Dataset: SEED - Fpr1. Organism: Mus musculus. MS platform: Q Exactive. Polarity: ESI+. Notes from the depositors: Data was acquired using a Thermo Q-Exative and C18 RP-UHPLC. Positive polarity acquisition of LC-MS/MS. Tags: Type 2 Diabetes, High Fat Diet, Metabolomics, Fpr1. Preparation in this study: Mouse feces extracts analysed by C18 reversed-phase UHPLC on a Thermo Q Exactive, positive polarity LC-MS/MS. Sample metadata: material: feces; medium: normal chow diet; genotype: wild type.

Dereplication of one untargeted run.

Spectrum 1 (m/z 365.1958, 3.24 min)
301.179 | 100 <C19H25O3+ (CH2O2 + H2O lost)>
271.169 | 54 <C18H23O2+ (C2H6O4 lost)>
283.169 | 45 <C19H23O2+ (CH6O4 lost)>
243.174 | 40 <C17H23O+ (C3H6O5 lost)>
255.175 | 32 <C18H23O+ (C2H6O5 lost)>
365.196 | 24 <precursor>
237.164 | 24 <C18H21+ (C2H8O6 lost)>
347.187 | 18 <C20H27O5+ (H2O lost)>
143.086 | 17 <C11H11+>
157.102 | 15 <C12H13+>
Best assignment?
C20H29O6+; most likely C20H28O6 as [M+H]+. No structure assigned. Estimated probability 0.94.
Ranked candidates for C20H28O6 [M+H]+: 0.14 gibberellin A44 diacid, C=C1CC23CC1(O)CCC2C1(CO)CCCC(C)(C(=O)O)C1C3C(=O)O; 0.86 not listed

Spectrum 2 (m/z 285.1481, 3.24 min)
133.065 | 100 <C9H9O+ (C9H12O2 lost)>
173.096 | 29 <C12H13O+ (C6H8O2 lost)>
147.080 | 26 <C10H11O+ (C8H10O2 lost)>
239.107 | 23 <C16H15O2+ (C2H6O lost)>
191.107 | 13 <C12H15O2+ (C6H6O lost)>
261.042 | 8
267.138 | 8 <C18H19O2+ (H2O lost)>
121.065 | 7 <C8H9O+ (C10H12O2 lost)>
107.049 | 7 <C7H7O+ (C11H14O2 lost)>
145.065 | 6 <C10H9O+ (C8H12O2 lost)>
Which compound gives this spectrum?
Composition C18H21O3+; not identified further. Estimated probability 1.00.

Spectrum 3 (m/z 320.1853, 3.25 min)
133.065 | 100 <C9H9O+ (C9H17NO3 lost)>
173.096 | 27 <C12H13O+ (C6H13NO3 lost)>
147.081 | 18 <C10H11O+ (C8H15NO3 lost)>
239.107 | 15 <C16H15O2+ (C2H11NO2 lost)>
191.106 | 13 <C12H15O2+ (C6H11NO2 lost)>
267.138 | 13 <C18H19O2+ (2 H2O + NH3 lost)>
285.123 | 7
84.081 | 6
107.049 | 5 <C7H7O+>
121.065 | 5 <C8H9O+ (C10H17NO3 lost)>
Identity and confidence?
C18H26NO4+; most likely C18H22O4 as [M+NH4]+. No structure assigned. Estimated probability 0.99.
Ranked candidates for C18H22O4 [M+NH4]+: 0.30 Enterodiol, OCC(Cc1cccc(O)c1)C(CO)Cc1cccc(O)c1; 0.04 1,6-bis(4-hydroxyphenyl)hexane-1,6-diol, Oc1ccc(C(O)CCCCC(O)c2ccc(O)cc2)cc1; 0.66 not listed

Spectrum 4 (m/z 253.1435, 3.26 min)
217.122 | 100 <C14H17O2+ (2 H2O lost)>
121.065 | 80 <C8H9O+ (C6H12O3 lost)>
235.133 | 68 <C14H19O3+ (H2O lost)>
208.097 | 56
147.116 | 32 <C11H15+ (C3H6O4 lost)>
199.111 | 32 <C14H15O+ (3 H2O lost)>
81.070 | 32 <C6H9+ (C8H12O4 lost)>
189.128 | 31 <C13H17O+ (CH2O2 + H2O lost)>
93.070 | 30 <C7H9+ (C7H12O4 lost)>
171.117 | 27 <C13H15+ (CH6O4 lost)>
Identity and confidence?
Composition C14H21O4+; not identified further. Estimated probability 1.00.

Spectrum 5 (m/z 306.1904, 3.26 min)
217.123 | 100 <C14H17O2+ (H11NO4 lost)>
235.133 | 87 <C14H19O3+ (H9NO3 lost)>
121.065 | 72 <C8H9O+ (C6H19NO5 lost)>
253.144 | 63 <C14H21O4+ (2 H2O + NH3 lost)>
193.122 | 37 <C12H17O2+ (C2H11NO4 lost)>
147.117 | 33 <C11H15+ (C3H13NO6 lost)>
211.133 | 28 <C12H19O3+ (C2H9NO3 lost)>
175.112 | 28 <C12H15O+ (C2H13NO5 lost)>
199.112 | 24
189.128 | 24 <C13H17O+ (CH11NO5 lost)>
What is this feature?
C14H28NO6+; most likely C14H24O6 as [M+NH4]+. No structure assigned. Estimated probability 0.98.
Ranked candidates for C14H24O6 [M+NH4]+: 0.29 3,10-dihydroxy-4,9-dimethyldodec-6-enedioic acid, CC(CC=CCC(C)C(O)CC(=O)O)C(O)CC(=O)O; 0.71 not listed

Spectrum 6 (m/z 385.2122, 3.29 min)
220.133 | 100 <C13H18NO2+ (C9H11NO2 lost)>
237.160 | 69 <C13H21N2O2+ (C9H8O2 lost)>
72.081 | 39 <C4H10N+>
385.215 | 29 <precursor>
107.049 | 29 <C7H7O+>
149.060 | 11 <C9H9O2+>
221.137 | 8
238.163 | 7
219.150 | 6 <C13H19N2O+ (C9H10O3 lost)>
84.081 | 3
What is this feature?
Composition C22H29N2O4+; not identified further. Estimated probability 0.98.

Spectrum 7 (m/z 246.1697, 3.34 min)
214.144 | 100 <C11H20NO3+ (CH4O lost)>
196.133 | 54 <C11H18NO2+ (CH6O2 lost)>
62.060 | 46 <C2H8NO+ (C10H16O3 lost)>
205.131 | 17
246.169 | 11 <precursor>
124.087 | 11
125.096 | 11 <C8H13O+ (C4H11NO3 lost)>
97.101 | 8 <C7H13+ (C5H11NO4 lost)>
229.144 | 7 <C12H21O4+ (NH3 lost)>
228.160 | 6 <C12H22NO3+ (H2O lost)>
Identity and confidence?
Composition C12H24NO4+; not identified further. Estimated probability 1.00.

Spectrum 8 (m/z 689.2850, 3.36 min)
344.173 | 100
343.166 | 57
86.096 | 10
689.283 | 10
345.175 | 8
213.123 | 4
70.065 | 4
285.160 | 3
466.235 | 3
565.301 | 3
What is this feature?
Unknown.

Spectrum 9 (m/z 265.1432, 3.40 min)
247.132 | 100 <C15H19O3+ (H2O lost)>
133.065 | 88 <C9H9O+ (C6H12O3 lost)>
167.106 | 68 <C10H15O2+ (C5H6O2 lost)>
265.144 | 66 <precursor>
219.138 | 62 <C14H19O2+ (CH2O2 lost)>
201.127 | 50 <C14H17O+ (CH2O2 + H2O lost)>
101.060 | 35 <C5H9O2+ (C10H12O2 lost)>
55.055 | 28 <C4H7+>
123.080 | 27 <C8H11O+ (C7H10O3 lost)>
165.091 | 27 <C10H13O2+ (C5H8O2 lost)>
Annotation?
The ion is best explained as C15H21O4+.

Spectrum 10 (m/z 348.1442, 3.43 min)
295.096 | 100 <C18H15O4+ (2 H2O + NH3 lost)>
267.101 | 30 <C17H15O3+ (CH7NO3 lost)>
249.091 | 10 <C17H13O2+ (CH9NO4 lost)>
296.099 | 9
313.106 | 9 <C18H17O5+ (H2O + NH3 lost)>
221.096 | 6 <C16H13O+ (C2H9NO5 lost)>
225.091 | 4 <C15H13O2+ (C3H9NO4 lost)>
277.086 | 4 <C18H13O3+ (H9NO3 lost)>
253.086 | 3
268.105 | 3
Identity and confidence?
Composition C18H22NO6+; not identified further. Estimated probability 0.99.

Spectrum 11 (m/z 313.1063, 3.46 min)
295.096 | 100 <C18H15O4+ (H2O lost)>
107.049 | 50 <C7H7O+>
277.085 | 47 <C18H13O3+ (2 H2O lost)>
249.091 | 31 <C17H13O2+ (CH2O2 + H2O lost)>
267.102 | 30 <C17H15O3+ (CH2O2 lost)>
231.080 | 15 <C17H11O+ (CH6O4 lost)>
221.096 | 13 <C16H13O+ (C2H4O4 lost)>
259.076 | 13 <C18H11O2+ (3 H2O lost)>
313.105 | 9 <precursor>
296.099 | 9
Identity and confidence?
Composition C18H17O5+; not identified further. Estimated probability 1.00.

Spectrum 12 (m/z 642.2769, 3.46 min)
136.076 | 100 <C8H10NO+>
74.060 | 25 <C3H8NO+>
188.071 | 20 <C11H10NO2+>
306.144 | 20 <C15H20N3O4+>
205.097 | 11 <C11H13N2O2+>
319.129 | 7 <C16H19N2O5+>
159.092 | 6 <C10H11N2+>
337.140 | 5 <C16H21N2O6+>
420.176 | 5 <C20H26N3O7+>
137.079 | 5
Annotation?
C31H40N5O10+; most likely C31H39N5O10 as [M+H]+. No structure assigned. Class: Carboxylic acids and derivatives. Estimated probability 0.98.
Ranked candidates for C31H39N5O10 [M+H]+: 0.21 CC(O)C(=O)NC(C(=O)NC(Cc1ccc(O)cc1)C(=O)NC(C(=O)NC(Cc1c[nH]c2ccccc12)C(=O)O)C(C)O)C(C)O (in silico); 0.79 not listed

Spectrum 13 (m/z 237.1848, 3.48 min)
95.086 | 100 <C7H11+ (C8H14O2 lost)>
109.101 | 53 <C8H13+ (C7H12O2 lost)>
237.185 | 33 <precursor>
81.070 | 31 <C6H9+ (C9H16O2 lost)>
121.101 | 28 <C9H13+ (C6H12O2 lost)>
123.117 | 22 <C9H15+ (C6H10O2 lost)>
97.101 | 14 <C7H13+ (C8H12O2 lost)>
177.164 | 13 <C13H21+ (C2H4O2 lost)>
137.133 | 11 <C10H17+ (C5H8O2 lost)>
107.086 | 11 <C8H11+ (C7H14O2 lost)>
Annotation?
C15H25O2+; most likely C15H24O2 as [M+H]+. No structure assigned. Estimated probability 0.87.

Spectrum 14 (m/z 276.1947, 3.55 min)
276.195 | 100 <precursor>
176.143 | 42 <C12H18N+ (C5H8O2 lost)>
101.060 | 7 <C5H9O2+ (C12H17N lost)>
70.066 | 6 <C4H8N+>
55.055 | 5 <C4H7+>
130.065 | 5 <C9H8N+ (C8H18O2 lost)>
84.081 | 3 <C5H10N+ (C12H16O2 lost)>
87.044 | 2 <C4H7O2+ (C13H19N lost)>
83.049 | 1
177.147 | 1
Annotation?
Composition C17H26NO2+; not identified further. Estimated probability 0.99.

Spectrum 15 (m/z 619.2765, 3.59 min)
140.071 | 100 <C7H10NO2+>
148.076 | 86 <C9H10NO+>
287.139 | 82 <C16H19N2O3+>
289.154 | 59 <C16H21N2O3+>
122.060 | 19 <C7H8NO+>
434.208 | 14 <C25H28N3O4+ (C8H11NO4 lost)>
288.142 | 12
229.133 | 10 <C14H17N2O+>
313.117 | 9 <C17H17N2O4+>
86.096 | 8 <C5H12N+>
Best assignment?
C33H39N4O8+; most likely C33H38N4O8 as [M+H]+. No structure assigned. Estimated probability 0.91.
Ranked candidates for C33H38N4O8 [M+H]+: 0.19 C=CC1=C(C)C(Cc2[nH]c(C3c4[nH]c(CC5NC(=O)C(C)=C5CCO)c(C)c4C(=O)C3C(=O)O)c(CCC(=O)O)c2C)NC1=O (in silico); 0.81 not listed

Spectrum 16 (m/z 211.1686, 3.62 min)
121.101 | 100 <C9H13+ (C4H10O2 lost)>
71.049 | 36 <C4H7O+ (C9H16O lost)>
125.096 | 35 <C8H13O+ (C5H10O lost)>
107.086 | 28 <C8H11+ (C5H12O2 lost)>
139.112 | 28 <C9H15O+ (C4H8O lost)>
81.070 | 28 <C6H9+ (C7H14O2 lost)>
57.034 | 27 <C3H5O+ (C10H18O lost)>
164.143 | 25
175.149 | 22 <C13H19+ (2 H2O lost)>
193.158 | 20 <C13H21O+ (H2O lost)>
What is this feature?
Composition C13H23O2+; not identified further. Estimated probability 1.00.

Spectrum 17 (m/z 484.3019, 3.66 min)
484.302 | 100 <precursor>
110.071 | 45 <C5H8N3+>
156.077 | 43 <C6H10N3O2+>
438.296 | 11 <C23H40N3O5+ (CH2O2 lost)>
140.068 | 9
130.039 | 4
112.087 | 4 <C5H10N3+>
193.122 | 3
95.060 | 3 <C5H7N2+>
466.290 | 3 <C24H40N3O6+ (H2O lost)>
Annotation?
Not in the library, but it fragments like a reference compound (CCCCCCCCCCCC(=O)NC(Cc1c[nH]cn1)C(=O)O) offset by +146.0579 = +C6H10O4. That gives C24H41N3O7 ([M+H]+). The link is tentative.

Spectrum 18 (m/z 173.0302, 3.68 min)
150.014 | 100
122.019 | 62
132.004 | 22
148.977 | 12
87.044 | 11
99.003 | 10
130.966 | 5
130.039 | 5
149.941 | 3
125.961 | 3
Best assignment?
Not annotated.

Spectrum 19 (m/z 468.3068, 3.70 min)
468.307 | 100 <precursor>
156.077 | 64 <C6H10N3O2+>
110.071 | 62 <C5H8N3+>
140.068 | 12
422.302 | 12 <C23H40N3O4+ (CH2O2 lost)>
84.081 | 9 <C5H10N+>
95.061 | 5 <C5H7N2+>
86.096 | 4 <C5H12N+>
119.085 | 3 <C9H11+>
145.101 | 3 <C11H13+>
Which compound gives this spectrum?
C24H42N3O6+; most likely C24H41N3O6 as [M+H]+. No structure assigned. Estimated probability 0.92.

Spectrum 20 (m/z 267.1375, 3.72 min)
107.049 | 100 <C7H7O+ (C11H12O lost)>
133.065 | 36 <C9H9O+ (C9H10O lost)>
267.138 | 27 <precursor>
147.081 | 20 <C10H11O+ (C8H8O lost)>
159.081 | 18 <C11H11O+ (C7H8O lost)>
121.065 | 12 <C8H9O+ (C10H10O lost)>
173.096 | 6 <C12H13O+ (C6H6O lost)>
222.113 | 3
135.080 | 3
108.052 | 3
Identity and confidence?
Composition C18H19O2+; not identified further. Estimated probability 1.00.

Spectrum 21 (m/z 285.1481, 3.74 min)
107.049 | 100 <C7H7O+ (C11H14O2 lost)>
133.065 | 28 <C9H9O+ (C9H12O2 lost)>
147.081 | 22 <C10H11O+ (C8H10O2 lost)>
159.081 | 9 <C11H11O+ (C7H10O2 lost)>
81.070 | 8 <C6H9+>
156.077 | 8
121.065 | 6 <C8H9O+ (C10H12O2 lost)>
72.081 | 6
110.072 | 6
84.081 | 5
What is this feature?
Composition C18H21O3+; not identified further. Estimated probability 1.00.

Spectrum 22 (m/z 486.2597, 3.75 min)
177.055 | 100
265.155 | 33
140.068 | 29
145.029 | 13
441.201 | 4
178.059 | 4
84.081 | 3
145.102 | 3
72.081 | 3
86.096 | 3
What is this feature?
Not annotated.

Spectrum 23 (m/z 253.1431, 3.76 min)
165.128 | 100 <C11H17O+ (C3H4O3 lost)>
147.117 | 79 <C11H15+ (C3H6O4 lost)>
123.117 | 24 <C9H15+ (C5H6O4 lost)>
105.070 | 17 <C8H9+ (C6H12O4 lost)>
229.144 | 15
107.086 | 13 <C8H11+ (C6H10O4 lost)>
183.138 | 12 <C11H19O2+ (C3H2O2 lost)>
193.123 | 11 <C12H17O2+ (C2H4O2 lost)>
121.101 | 11 <C9H13+ (C5H8O4 lost)>
81.070 | 8 <C6H9+ (C8H12O4 lost)>
Annotation?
Composition C14H21O4+; not identified further. Estimated probability 0.99.

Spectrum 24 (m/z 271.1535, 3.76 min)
165.128 | 100 <C11H17O+ (C3H6O4 lost)>
147.117 | 62 <C11H15+ (C3H8O5 lost)>
229.143 | 41 <C12H21O4+ (C2H2O lost)>
253.143 | 28 <C14H21O4+ (H2O lost)>
183.138 | 19 <C11H19O2+ (C3H4O3 lost)>
193.122 | 19 <C12H17O2+ (C2H6O3 lost)>
123.117 | 17 <C9H15+ (C5H8O5 lost)>
235.133 | 13 <C14H19O3+ (2 H2O lost)>
81.070 | 11 <C6H9+ (C8H14O5 lost)>
105.070 | 10 <C8H9+ (C6H14O5 lost)>
What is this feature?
Composition C14H23O5+; not identified further. Estimated probability 1.00.

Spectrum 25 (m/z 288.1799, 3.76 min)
165.128 | 100 <C11H17O+ (C3H9NO4 lost)>
147.117 | 55 <C11H15+ (C3H11NO5 lost)>
229.144 | 51 <C12H21O4+ (C2H5NO lost)>
253.143 | 31 <C14H21O4+ (H2O + NH3 lost)>
183.138 | 26 <C11H19O2+ (C3H7NO3 lost)>
90.977 | 22
193.122 | 22 <C12H17O2+ (C2H9NO3 lost)>
235.133 | 17 <C14H19O3+ (2 H2O + NH3 lost)>
123.117 | 17 <C9H15+ (C5H11NO5 lost)>
105.070 | 16 <C8H9+ (C6H17NO5 lost)>
Identity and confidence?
C14H26NO5+; most likely C14H22O5 as [M+NH4]+. No structure assigned. Estimated probability 0.99.

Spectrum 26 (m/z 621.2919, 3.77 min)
311.138 | 100 <C18H19N2O3+>
166.086 | 91 <C9H12NO2+>
148.076 | 69 <C9H10NO+>
313.153 | 67 <C18H21N2O3+>
140.071 | 64 <C7H10NO2+>
164.071 | 63 <C9H10NO2+>
452.218 | 62 <C25H30N3O5+ (C8H11NO3 lost)>
287.138 | 58 <C16H19N2O3+>
339.134 | 48 <C19H19N2O4+>
462.203 | 46 <C26H28N3O5+ (C7H13NO3 lost)>
Best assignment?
C33H41N4O8+; most likely C33H40N4O8 as [M+H]+. No structure assigned. Estimated probability 0.98.

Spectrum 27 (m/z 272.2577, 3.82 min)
254.248 | 100 <C16H32NO+ (H2O lost)>
84.960 | 19
95.085 | 12 <C7H11+ (C9H23NO2 lost)>
147.077 | 12
255.065 | 12
192.911 | 12
130.050 | 11
231.115 | 10
255.251 | 10
109.101 | 8 <C8H13+ (C8H21NO2 lost)>
Annotation?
Composition C16H34NO2+; not identified further. Estimated probability 0.98.

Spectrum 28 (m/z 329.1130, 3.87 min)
311.102 | 100 <C17H15N2O4+ (H2O lost)>
293.092 | 77 <C17H13N2O3+ (2 H2O lost)>
265.098 | 29 <C16H13N2O2+ (CH2O2 + H2O lost)>
251.082 | 19 <C15H11N2O2+ (C2H6O3 lost)>
283.108 | 19 <C16H15N2O3+ (CH2O2 lost)>
329.114 | 17 <precursor>
204.066 | 15 <C11H10NO3+ (C6H7NO2 lost)>
312.106 | 15
275.082 | 13 <C17H11N2O2+ (3 H2O lost)>
229.061 | 13 <C12H9N2O3+ (C5H8O2 lost)>
Annotation?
C17H17N2O5+; most likely C17H16N2O5 as [M+H]+. No structure assigned. Estimated probability 0.94.
Ranked candidates for C17H16N2O5 [M+H]+: 0.17 O=C(O)c1cc2c([nH]c3ccccc32)c(C(=O)CCC(O)CO)n1 (in silico); 0.83 not listed

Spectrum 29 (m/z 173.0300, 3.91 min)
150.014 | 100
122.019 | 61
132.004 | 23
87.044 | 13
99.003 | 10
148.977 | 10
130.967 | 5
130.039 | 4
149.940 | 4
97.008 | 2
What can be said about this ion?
Unassigned.

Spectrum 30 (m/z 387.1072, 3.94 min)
162.068 | 100 <C10H10O2+•>
337.070 | 76 <C19H13O6+ (CH6O2 lost)>
131.049 | 40 <C9H7O+>
207.029 | 24 <C10H7O5+ (C10H12O3 lost)>
387.111 | 19 <precursor>
161.060 | 18 <C10H9O2+>
145.065 | 17 <C10H9O+>
130.041 | 16 <C9H6O+•>
147.044 | 16 <C9H7O2+>
209.044 | 13 <C10H9O5+ (C10H10O3 lost)>
What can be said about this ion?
Level 2: Cleomiscosin A | C20H18O8 | [M+H]+ | COc1cc(C2Oc3c(OC)cc4ccc(=O)oc4c3OC2CO)ccc1O
